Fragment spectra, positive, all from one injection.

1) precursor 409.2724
55.055(21) [C4H7+]
67.055(25) [C5H7+]
79.055(32) [C6H7+]
81.070(26) [C6H9+]
91.055(56) [C7H7+]
93.070(32) [C7H9+]
95.050(55) [C6H7O+]
95.086(16) [C7H11+]
105.070(100) [C8H9+]
107.086(17) [C8H11+]
115.054(11) [C9H7+]
117.070(17) [C9H9+]
119.086(59) [C9H11+]
121.065(14) [C8H9O+]
121.101(10) [C9H13+]
123.081(9) [C8H11O+]
129.070(18) [C10H9+]
131.086(24) [C10H11+]
133.101(11) [C10H13+]
135.080(11) [C9H11O+]
142.078(18) [C11H10+•]
143.085(17) [C11H11+]
145.101(33) [C11H13+]
147.080(10) [C10H11O+]
147.117(35) [C11H15+]
149.096(12) [C10H13O+]
151.075(10) [C9H11O2+]
155.085(10) [C12H11+]
157.101(19) [C12H13+]
159.117(11) [C12H15+]
165.091(20) [C10H13O2+]
169.101(10) [C13H13+]
175.111(12) [C12H15O+]
203.143(10) [C14H19O+]
221.153(16) [C14H21O2+ loss of C13H16O]
234.161(15) [C15H22O2+•]
-> The ion is C27H37O3+. Elutes at 15.5 min.

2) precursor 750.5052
60.081(6) [C3H10N+]
71.074(9)
86.097(45) [C5H12N+]
98.985(12) [H4O4P+]
104.107(3)
125.000(33) [C2H6O4P+]
184.073(100) [C5H15NO4P+]
-> Fragments are those of a phosphatidylcholine. Mass fits PC 34:6, C42H72NO8P, as [M+H]+. Elutes at 15.4 min.

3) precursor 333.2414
55.055(14) [C4H7+]
55.935(7)
57.034(19) [C3H5O+]
67.055(14) [C5H7+]
69.070(13) [C5H9+]
70.959(4)
72.938(5)
79.055(27) [C6H7+]
81.070(12) [C6H9+]
83.086(6) [C6H11+]
91.055(65) [C7H7+]
93.070(18) [C7H9+]
95.049(5) [C6H7O+]
95.086(11) [C7H11+]
105.070(100) [C8H9+]
107.086(6) [C8H11+]
117.070(21) [C9H9+]
119.086(59) [C9H11+]
121.101(5) [C9H13+]
131.085(17) [C10H11+]
133.101(55) [C10H13+]
135.117(6) [C10H15+ loss of C11H18O3]
143.085(6) [C11H11+ loss of C10H22O3]
145.101(9) [C11H13+ loss of C10H20O3]
147.117(14) [C11H15+ loss of C10H18O3]
157.101(5) [C12H13+ loss of C9H20O3]
159.117(21) [C12H15+ loss of C9H18O3]
161.132(6) [C12H17+ loss of C9H16O3]
171.117(6) [C13H15+ loss of C8H18O3]
173.132(15) [C13H17+ loss of C8H16O3]
185.132(6) [C14H17+ loss of C7H16O3]
199.148(9) [C15H19+ loss of C6H14O3]
241.195(7) [C18H25+ loss of C3H8O3]
259.205(8)
331.135(8)
333.242(25) [precursor]
-> The ion is C21H33O3+. Elutes at 15.2 min.

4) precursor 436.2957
55.055(34) [C4H7+]
67.055(90) [C5H7+]
69.071(27) [C5H9+]
79.055(96) [C6H7+]
81.070(74) [C6H9+]
91.055(100) [C7H7+]
93.070(92) [C7H9+]
95.050(58) [C6H7O+]
95.086(60) [C7H11+]
105.070(79) [C8H9+]
107.086(40) [C8H11+]
109.101(23) [C8H13+]
116.985(16)
117.070(30) [C9H9+]
119.086(86) [C9H11+]
121.101(33) [C9H13+]
131.000(25)
131.086(35) [C10H11+]
133.101(36) [C10H13+]
135.117(19) [C10H15+]
140.984(24)
142.078(24) [C11H10+•]
143.000(16)
143.086(23) [C11H11+]
145.101(37) [C11H13+]
155.000(15)
157.101(37) [C12H13+]
159.117(30) [C12H15+]
171.117(16) [C13H15+]
173.132(21) [C13H17+]
175.148(19) [C13H19+]
176.969(16)
183.117(16) [C14H15+]
189.005(19)
333.150(37)
334.154(27)
-> Precursor ion composition C27H38N3O2+; no structure assigned. Elutes at 15.3 min.

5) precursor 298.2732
55.055(58) [C4H7+]
57.071(60) [C4H9+]
67.055(79) [C5H7+]
69.070(59) [C5H9+]
71.086(47) [C5H11+]
72.081(6)
74.097(44)
79.055(22) [C6H7+]
81.070(100) [C6H9+]
83.086(43) [C6H11+]
85.102(15) [C6H13+]
91.055(17) [C7H7+]
93.070(20) [C7H9+]
95.086(73) [C7H11+]
97.065(7) [C6H9O+]
97.101(35) [C7H13+]
105.070(14) [C8H9+ loss of C10H27NO2]
107.086(12) [C8H11+ loss of C10H25NO2]
109.101(36) [C8H13+ loss of C10H23NO2]
111.117(12) [C8H15+ loss of C10H21NO2]
119.086(13) [C9H11+ loss of C9H25NO2]
121.101(11) [C9H13+ loss of C9H23NO2]
123.117(15) [C9H15+ loss of C9H21NO2]
133.101(14) [C10H13+ loss of C8H23NO2]
135.117(9) [C10H15+ loss of C8H21NO2]
137.096(6) [C9H13O+ loss of C9H23NO]
137.132(10) [C10H17+ loss of C8H19NO2]
141.127(11) [C9H17O+ loss of C9H19NO]
147.117(13) [C11H15+ loss of C7H21NO2]
149.132(7) [C11H17+ loss of C7H19NO2]
155.143(23) [C10H19O+ loss of C8H17NO]
161.132(11) [C12H17+ loss of C6H19NO2]
175.148(8)
245.226(25)
253.252(7)
263.237(15)
-> The ion is C18H36NO2+. Elutes at 15.1 min.

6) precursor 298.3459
55.055(15) [C4H7+]
57.071(19) [C4H9+]
58.066(4) [C3H8N+]
67.055(18)
69.070(14) [C5H9+]
71.086(13) [C5H11+]
72.081(4) [C4H10N+]
74.097(26) [C4H12N+]
79.055(4)
81.070(22)
83.086(10) [C6H11+]
85.102(5) [C6H13+]
91.055(4)
93.070(5)
95.086(18)
97.065(2)
97.102(7) [C7H13+]
105.070(3)
107.086(3)
109.101(10)
111.117(2) [C8H15+ loss of C12H29N]
119.086(3)
121.101(3)
123.117(5)
133.101(5)
137.133(2)
141.127(2)
147.117(2)
149.132(2)
155.143(5)
161.132(2)
165.164(2)
245.226(6)
253.252(2)
263.236(4)
298.346(100) [precursor]
-> The ion is C20H44N+. Elutes at 15.2 min.
Possible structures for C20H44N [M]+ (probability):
  15% Ethyl-hexadecyl-dimethylammonium, CCCCCCCCCCCCCCCC[N+](C)(C)CC
  85% other

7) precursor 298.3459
55.055(17) [C4H7+]
57.070(12) [C4H9+]
58.066(3) [C3H8N+]
67.055(11)
69.070(15) [C5H9+]
71.086(7) [C5H11+]
72.081(4) [C4H10N+]
74.097(25) [C4H12N+]
79.055(5)
81.070(13)
83.086(13) [C6H11+]
85.102(4) [C6H13+]
91.055(3)
93.070(3)
95.086(13)
97.065(2)
97.102(8) [C7H13+]
99.081(3)
105.070(2)
107.086(3)
109.101(6)
111.081(2)
111.117(4) [C8H15+ loss of C12H29N]
113.096(3)
121.101(3)
123.117(3)
133.101(2)
135.117(2)
149.132(2)
161.132(2)
175.147(3)
218.754(3)
233.899(2)
245.226(2)
263.237(4)
298.346(100) [precursor]
-> The ion is C20H44N+. Elutes at 14.8 min.
Possible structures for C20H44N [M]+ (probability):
  15% Ethyl-hexadecyl-dimethylammonium, CCCCCCCCCCCCCCCC[N+](C)(C)CC
  85% other

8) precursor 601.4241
55.055(30) [C4H7+]
67.055(58) [C5H7+]
69.070(16) [C5H9+]
79.055(57) [C6H7+]
81.070(77) [C6H9+]
91.055(87) [C7H7+]
93.070(55) [C7H9+]
95.050(47) [C6H7O+]
95.086(54) [C7H11+]
105.070(100) [C8H9+]
107.086(41) [C8H11+]
109.065(20) [C7H9O+]
109.102(21) [C8H13+]
117.070(28) [C9H9+]
119.086(77) [C9H11+]
121.101(60) [C9H13+]
128.062(28) [C10H8+•]
129.070(24) [C10H9+]
131.086(43) [C10H11+]
133.101(42) [C10H13+]
135.117(18) [C10H15+]
141.070(19) [C11H9+]
142.078(29) [C11H10+•]
143.085(39) [C11H11+]
145.101(53) [C11H13+]
147.117(22) [C11H15+]
155.085(19) [C12H11+]
156.093(18) [C12H12+•]
157.101(38) [C12H13+]
159.117(33) [C12H15+]
169.101(21) [C13H13+]
171.117(22) [C13H15+]
173.133(22) [C13H17+]
175.148(19) [C13H19+]
197.132(22) [C15H17+]
207.116(18) [C16H15+]
-> The ion is C40H57O4+. Class: Prenol lipids. Elutes at 15.0 min.

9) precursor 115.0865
56.050(70) [C3H6N+ loss of C2H5NO]
58.066(7) [C3H8N+ loss of C2H3NO]
59.037(71)
60.045(6) [C2H6NO+ loss of C3H5N]
67.030(72) [C3H3N2+ loss of C2H8O]
69.929(5)
70.066(28) [C4H8N+ loss of CH3NO]
71.030(5)
71.061(7) [C3H7N2+ loss of C2H4O]
72.035(5)
72.045(14) [C3H6NO+ loss of C2H5N]
72.081(17) [C4H10N+ loss of HNCO]
73.040(13) [C2H5N2O+ loss of C3H6]
73.077(100) [C3H9N2+ loss of C2H2O]
74.061(12) [C3H8NO+ loss of C2H3N]
76.943(6)
86.003(5)
92.006(6)
97.076(25) [C5H9N2+ loss of H2O]
98.048(11)
109.898(5)
115.087(27) [precursor]
-> Ion C5H11N2O+, likely [M+H]+ of C5H10N2O; structure open. Elutes at 15.4 min.

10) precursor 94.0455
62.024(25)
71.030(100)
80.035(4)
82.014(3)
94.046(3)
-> No annotation. Elutes at 15.0 min.

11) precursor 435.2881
67.055(13) [C5H7+]
79.055(15) [C6H7+]
81.070(15) [C6H9+]
91.055(26) [C7H7+]
93.070(14) [C7H9+]
95.049(9) [C6H7O+]
95.086(9) [C7H11+]
105.070(25) [C8H9+]
107.086(8) [C8H11+]
109.065(100) [C7H9O+]
117.070(8) [C9H9+]
119.086(16) [C9H11+]
121.101(5) [C9H13+]
123.081(10) [C8H11O+]
128.062(7)
129.070(6) [C10H9+]
131.086(11) [C10H11+]
133.101(9) [C10H13+]
135.081(6) [C9H11O+]
141.070(8) [C11H9+]
142.078(10)
143.086(11) [C11H11+]
145.101(9) [C11H13+]
151.075(11) [C9H11O2+]
155.085(7) [C12H11+]
156.094(5)
157.101(9) [C12H13+]
165.070(5) [C13H9+]
165.091(5) [C10H13O2+]
167.085(7) [C13H11+]
169.101(8) [C13H13+]
171.117(7) [C13H15+]
183.117(8) [C14H15+]
197.133(5) [C15H17+]
332.154(13)
435.289(5) [precursor]
-> Ion formula probably C29H39O3+. Elutes at 15.4 min.

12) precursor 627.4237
53.039(8) [C4H5+]
55.018(15) [C3H3O+]
55.055(25) [C4H7+]
67.055(71) [C5H7+]
69.070(50) [C5H9+]
71.050(53) [C4H7O+]
79.055(77) [C6H7+]
81.070(100) [C6H9+]
91.055(83) [C7H7+]
93.070(46) [C7H9+]
95.013(9) [C5H3O2+]
95.049(29) [C6H7O+]
95.086(30) [C7H11+]
97.065(19) [C6H9O+]
105.070(56) [C8H9+]
107.049(32) [C7H7O+]
107.086(21) [C8H11+]
109.065(25) [C7H9O+]
109.101(10) [C8H13+]
113.096(10) [C7H13O+]
115.054(9) [C9H7+]
117.070(18) [C9H9+]
119.086(29) [C9H11+]
121.101(18) [C9H13+]
131.086(24) [C10H11+]
133.101(31) [C10H13+]
135.080(9) [C9H11O+]
135.117(9) [C10H15+]
137.096(9) [C9H13O+]
145.101(15) [C11H13+]
147.117(16) [C11H15+]
149.096(26) [C10H13O+]
151.112(9) [C10H15O+]
159.117(13) [C12H15+]
179.143(10) [C12H19O+]
275.200(25)
-> The ion is C38H59O7+. This ion alone may not settle the call. Elutes at 15.5 min.

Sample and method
Sample origin: Arabidopsis thaliana
Acquired on: Q Exactive
Sample: time: 0 h after wounding; method: C18 reverse phase, positive ESI, Q Exactive; material: leaves; extract: methanol-water (1:1); setting: ambient light; treatment: wounding; genotype: wild type (Col)
Title: Athaliana WT mutant 0-6h positive mode
